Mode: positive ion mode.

{"SpectrumId": "S1", "PrecursorMz": 316.1935, "Charge": "1+", "ms2": [[161.1326,100,"C12H17+"],[93.0698,74,"C7H9+"],[162.1126,61,"C7H16NO3+"],[119.0855,61,"C9H11+"],[81.0700,54,"C6H9+"],[299.1667,50,"C16H27O3S+"],[107.0854,47,"C8H11+"],[121.1011,47,"C9H13+"],[221.1526,46,"C14H21O2+"],[95.0855,44,"C7H11+"],[133.1010,42,"C10H13+"],[79.0543,39,"C6H7+"],[203.1431,37,"C14H19O+"],[91.0542,37,"C7H7+"],[185.1328,36,"C14H17+"],[67.0546,35,"C5H7+"],[71.0494,34,"C4H7O+"],[105.0697,33,"C8H9+"],[175.1482,33,"C13H19+"],[85.0649,32,"C5H9O+"],[85.0284,27,"C4H5O2+"],[159.1169,24,"C12H15+"],[131.0860,23,"C10H11+"],[149.0596,22,"C9H9O2+"],[109.1008,20,"C8H13+"],[130.0500,14],[147.0801,13,"C10H11O+"],[256.1539,13],[241.0963,13],[139.0752,13,"C8H11O2+"],[147.1170,10,"C11H15+"],[143.0854,10,"C11H11+"],[135.0804,10,"C9H11O+"],[239.1637,10,"C14H23O3+"],[117.0697,9,"C9H9+"],[97.0647,9,"C6H9O+"]]}
Result: Ion formula probably C16H30NO3S+. RT = 221 s

{"SpectrumId": "S2", "PrecursorMz": 194.1173, "Charge": "1+", "ms2": [[194.1172,100,"C11H16NO2+ precursor"],[135.0440,55,"C8H7O2+"],[133.1011,33,"C10H13+"],[153.0656,28],[105.0697,23,"C8H9+"],[91.0542,21,"C7H7+"],[133.0645,17,"C9H9O+"],[161.0597,17],[135.0078,16],[105.0335,15,"C7H5O+"],[135.1167,15,"C10H15+"],[166.0858,14,"C9H12NO2+"],[58.0656,13,"C3H8N+"],[116.9970,13],[93.0701,11,"C7H9+"],[136.0754,10,"C8H10NO+"],[170.9426,10],[98.9862,9],[61.0400,9],[131.0850,9,"C10H11+"],[150.0436,9],[70.0653,8,"C4H8N+"],[152.0704,8,"C8H10NO2+"],[137.0708,8],[177.0542,8],[107.0851,8,"C8H11+"],[135.0803,8,"C9H11O+"],[81.0698,8,"C6H9+"],[147.1163,8],[176.0703,7],[177.0294,7],[149.0593,7,"C9H9O2+"],[170.9844,7],[120.0804,7,"C8H10N+"],[152.9732,7],[89.0597,6]]}
Result: Likely formula C11H15NO2 ([M+H]+, ion C11H16NO2+). RT = 222 s.
Chance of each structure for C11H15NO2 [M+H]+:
  3,4-Methylenedioxy-N-methylamphetamine (MDMA), CNC(C)Cc1ccc2c(c1)OCO2, p=0.18
  1,3-Benzodioxolylbutanamine, CCC(N)Cc1ccc2c(c1)OCO2, p=0.07
  2-oxa-4-azatetracyclo[6.3.1.16,10.01,5]tridecan-3-one, O=C1NC2C3CC4CC(C3)CC2(C4)O1, p=0.05
  none of these, p=0.70

{"SpectrumId": "S3", "PrecursorMz": 203.1791, "Charge": "1+", "ms2": [[203.1794,100,"C15H23+ precursor"],[147.1167,68,"C11H15+"],[119.0855,66,"C9H11+"],[105.0698,57,"C8H9+"],[95.0854,49,"C7H11+"],[133.1011,42,"C10H13+"],[109.1011,41,"C8H13+"],[138.0549,35],[81.0700,34,"C6H9+"],[107.0854,32,"C8H11+"],[161.1325,24,"C12H17+"],[121.1011,21,"C9H13+"],[60.0448,18],[175.1482,14,"C13H19+"],[126.0549,13],[93.0699,12,"C7H9+"],[69.0701,12,"C5H9+"],[144.0655,11],[123.1168,10,"C9H15+"],[114.1276,8],[163.0026,8],[67.0545,7,"C5H7+"],[55.0546,7,"C4H7+"],[91.0540,6,"C7H7+"],[84.0444,6],[168.0655,5],[98.0598,5],[83.0855,4,"C6H11+"],[84.9595,4],[135.1165,4,"C10H15+"],[79.0543,4,"C6H7+"],[97.1011,4,"C7H13+"],[132.9694,4],[61.0400,4],[120.0887,4],[148.1198,4]]}
Result: The ion is C15H23+. RT = 222 s

{"SpectrumId": "S4", "PrecursorMz": 285.1803, "Charge": "1+", "ms2": [[130.0498,100,"C5H8NO3+"],[147.0761,34,"C5H11N2O3+"],[85.0284,33,"C4H5O2+"],[129.0656,26,"C5H9N2O2+"],[61.0400,25],[84.0444,22,"C4H6NO+"],[285.1807,19,"C14H25N2O4+ precursor"],[139.1115,19,"C9H15O+"],[69.0701,16,"C5H9+"],[189.0907,12,"C12H13O2+"],[156.1383,9,"C9H18NO+"],[101.0709,9,"C4H9N2O+"],[161.0962,9,"C11H13O+"],[97.0647,8,"C6H9O+"],[111.1167,8,"C8H15+"],[83.0605,7,"C4H7N2+"],[207.1013,7,"C12H15O3+"],[268.1536,7,"C14H22NO4+"],[93.0701,6,"C7H9+"],[135.0805,5,"C9H11O+"],[81.0700,5,"C6H9+"],[97.1012,4,"C7H13+"],[227.1276,4,"C12H19O4+"],[79.0543,4,"C6H7+"],[91.0542,3],[119.0856,3],[133.1008,3],[121.1010,3],[211.0599,3]]}
Result: The ion is C14H25N2O4+. Class: Carboxylic acids and derivatives. RT = 223 s

{"SpectrumId": "S5", "PrecursorMz": 397.2212, "Charge": "1+", "ms2": [[119.0855,100,"C9H11+"],[203.1794,98,"C15H23+"],[95.0854,83,"C7H11+"],[109.1011,81,"C8H13+"],[147.1167,78,"C11H15+"],[81.0700,77,"C6H9+"],[221.1898,65,"C15H25O+"],[123.1166,57,"C9H15+"],[111.1167,57,"C8H15+"],[105.0698,53,"C8H9+"],[107.0854,51,"C8H11+"],[133.1011,48,"C10H13+"],[159.1166,45,"C12H15+"],[135.1167,45,"C10H15+"],[121.1010,40,"C9H13+"],[145.1011,36,"C11H13+"],[149.1324,36,"C11H17+"],[161.1325,33,"C12H17+"],[93.0698,31,"C7H9+"],[69.0701,27,"C5H9+"],[71.0494,27,"C4H7O+"],[85.0285,27,"C4H5O2+"],[127.1116,25,"C8H15O+"],[141.0179,24,"C6H5O4+"],[157.1012,23,"C12H13+"],[171.1164,20,"C13H15+"],[239.2004,20,"C15H27O2+"],[361.2010,18,"C21H29O5+"],[131.0853,17,"C10H11+"],[379.2114,17,"C21H31O6+"],[173.1322,16,"C13H17+"],[97.1012,15,"C7H13+"],[175.1480,14,"C13H19+"],[201.1632,14,"C15H21+"],[83.0857,13,"C6H11+"],[67.0545,12,"C5H7+"]]}
Result: The ion is C21H33O7+. RT = 223 s

{"SpectrumId": "S6", "PrecursorMz": 271.2050, "Charge": "1+", "ms2": [[271.2048,100,"C19H27O+ precursor"],[253.1950,90,"C19H25+"],[210.1853,60],[211.1079,58],[147.1167,46,"C11H15+"],[81.0699,41,"C6H9+"],[130.0495,40],[165.1275,37,"C11H17O+"],[95.0854,33,"C7H11+"],[161.0961,32,"C11H13O+"],[105.0698,29,"C8H9+"],[207.1378,25],[235.1327,23],[133.1009,22,"C10H13+"],[145.1010,22,"C11H13+"],[121.1009,21,"C9H13+"],[61.0400,20],[107.0854,19,"C8H11+"],[193.1219,19],[119.0853,18,"C9H11+"],[159.1167,16,"C12H15+"],[84.0445,15],[123.1165,11,"C9H15+"],[131.0853,11,"C10H11+"],[147.0770,10],[149.1326,10,"C11H17+"],[109.1011,10,"C8H13+"],[177.1272,10,"C12H17O+"],[67.0545,10,"C5H7+"],[157.1012,10,"C12H13+"],[225.1488,9],[79.0543,9,"C6H7+"],[93.0699,9,"C7H9+"],[229.1424,9],[171.1165,9,"C13H15+"],[125.0958,8,"C8H13O+"]]}
Result: The ion is C19H27O+. RT = 223 s.
Chance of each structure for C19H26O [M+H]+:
  CC12CCCC1C1CC=C3C=CCCC3(C)C1C(=O)C2, p=0.04
  CC12C=CCC1C1CC=C3CC(=O)CCC3(C)C1CC2, p=0.04
  Androsta-3,5-dien-17-one, CC12CCC3C(CC=C4C=CCCC43C)C1CCC2=O, p=0.04
  none of these, p=0.88

{"SpectrumId": "S7", "PrecursorMz": 207.1011, "Charge": "1+", "ms2": [[147.0802,100,"C10H11O+"],[161.0959,77,"C11H13O+"],[84.9597,62],[189.0905,58,"C12H13O2+"],[207.1003,30,"C12H15O3+ precursor"],[119.0854,23,"C9H11+"],[81.0335,23,"C5H5O+"],[143.9969,21],[143.0854,16,"C11H11+"],[149.0703,16],[189.1273,16],[133.1010,15,"C10H13+"],[61.0400,15],[105.0699,14,"C8H9+"],[91.0542,14,"C7H7+"],[125.0960,14,"C8H13O+"],[190.1069,14],[95.0855,13,"C7H11+"],[107.0490,13,"C7H7O+"],[102.9702,13],[147.1165,11],[81.0700,10,"C6H9+"],[120.0806,10],[167.0564,10],[171.0801,10,"C12H11O+"],[129.0699,10,"C10H9+"],[165.0539,9,"C9H9O3+"],[83.0492,9,"C5H7O+"],[58.0656,6],[55.0546,6,"C4H7+"],[123.0804,6,"C8H11O+"],[161.1324,5],[95.0491,5,"C6H7O+"],[120.9810,5],[145.0648,5,"C10H9O+"],[131.0493,5,"C9H7O+"]]}
Result: The ion is C12H15O3+. RT = 224 s

{"SpectrumId": "S8", "PrecursorMz": 411.1617, "Charge": "1+", "ms2": [[235.1302,100,"C12H20NaO3+"],[168.1382,12],[217.1583,10,"C15H21O+"],[236.1337,7],[411.1628,4,"C18H28NaO9+ precursor"],[165.0549,3],[147.0439,3],[199.0212,3],[235.1691,3],[253.1411,3],[95.0490,2]]}
Result: Likely formula C18H28O9 ([M+Na]+, ion C18H28NaO9+). RT = 225 s

{"SpectrumId": "S9", "PrecursorMz": 297.1800, "Charge": "1+", "ms2": [[61.0400,100],[130.0498,93,"C5H8NO3+"],[84.0444,26,"C4H6NO+"],[147.0759,21,"C5H11N2O3+"],[129.0659,21,"C5H9N2O2+"],[109.1010,20,"C8H13+"],[151.1117,19,"C10H15O+"],[93.0701,16,"C7H9+"],[85.0284,15,"C4H5O2+"],[133.1010,14,"C10H13+"],[107.0855,11,"C8H11+"],[81.0700,11,"C6H9+"],[101.0709,10,"C4H9N2O+"],[123.1171,10,"C9H15+"],[67.0546,5,"C5H7+"],[95.0856,5,"C7H11+"],[83.0605,5,"C4H7N2+"],[135.1167,5,"C10H15+"],[91.0546,4],[243.1386,4],[88.0395,4],[215.1426,3],[114.0662,3],[136.0617,3],[145.1014,3],[168.1385,3],[155.1063,3],[57.0703,3],[137.0962,3],[79.0544,3],[165.0907,3],[119.0853,3],[293.8860,3],[133.0651,2],[51.9093,2]]}
Result: Likely formula C15H24N2O4 ([M+H]+, ion C15H25N2O4+). Class: Carboxylic acids and derivatives. RT = 225 s

{"SpectrumId": "S10", "PrecursorMz": 435.2218, "Charge": "1+", "ms2": [[223.1692,100,"C14H23O2+"],[181.0857,54,"C10H13O3+"],[139.1115,37,"C9H15O+"],[205.1589,33,"C14H21O+"],[113.0959,32,"C7H13O+"],[223.0963,32,"C12H15O4+"],[99.0803,31,"C6H11O+"],[85.1012,21,"C6H13+"],[95.0854,20,"C7H11+"],[71.0857,19,"C5H11+"],[163.1481,15,"C12H19+"],[81.0700,14,"C6H9+"],[109.1010,14,"C8H13+"],[187.1476,14,"C14H19+"],[121.1011,13,"C9H13+"],[107.0854,12,"C8H11+"],[141.0179,11,"C6H5O4+"],[85.0284,11,"C4H5O2+"],[224.0995,11],[224.1722,11],[93.0699,10,"C7H9+"],[149.0963,9,"C10H13O+"],[182.0890,9],[123.1168,8,"C9H15+"],[135.0804,8,"C9H11O+"],[177.1637,8,"C13H21+"],[195.1748,8,"C13H23O+"],[259.1671,8],[195.1378,8,"C12H19O2+"],[241.1069,5,"C12H17O5+"],[131.0854,4,"C10H11+"],[223.1911,4],[67.0546,4,"C5H7+"],[145.1006,4],[181.1222,4],[119.0851,4]]}
Result: Ion formula probably C20H35O10+. RT = 226 s

{"SpectrumId": "S11", "PrecursorMz": 188.0703, "Charge": "1+", "ms2": [[146.0600,100,"C9H8NO+"],[174.0549,43,"C10H8NO2+"],[188.0705,36,"C11H10NO2+ precursor"],[147.0635,4],[128.0492,3],[114.0550,2],[175.0583,2]]}
Result: The ion is C11H10NO2+. RT = 226 s

{"SpectrumId": "S12", "PrecursorMz": 538.2122, "Charge": "1+", "ms2": [[141.0182,100,"C6H5O4+"],[159.0287,36,"C6H7O5+"],[85.0286,18,"C4H5O2+"],[123.1169,14,"C9H15+"],[169.1219,13,"C10H17O2+"],[148.0040,5],[317.0502,5,"C12H13O10+"],[113.0233,5,"C5H5O3+"],[345.2062,5,"C21H29O4+"],[177.0394,5,"C6H9O6+"],[247.1685,4,"C16H23O2+"],[103.0388,4],[151.1114,4],[131.0334,3],[163.1111,3],[135.1174,3],[294.1758,3],[95.8932,3]]}
Result: Likely formula C22H32O14 ([M+NH4]+, ion C22H36NO14+). RT = 227 s

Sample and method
Source: Homo sapiens
Mass spectrometer: Q Exactive
Preparation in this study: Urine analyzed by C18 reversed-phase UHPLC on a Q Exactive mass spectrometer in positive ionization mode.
Sample metadata: method: C18 RP-UHPLC positive mode, Q Exactive; clinical group: type 1 diabetes; material: urine
Project: SEED Grants - - Urine
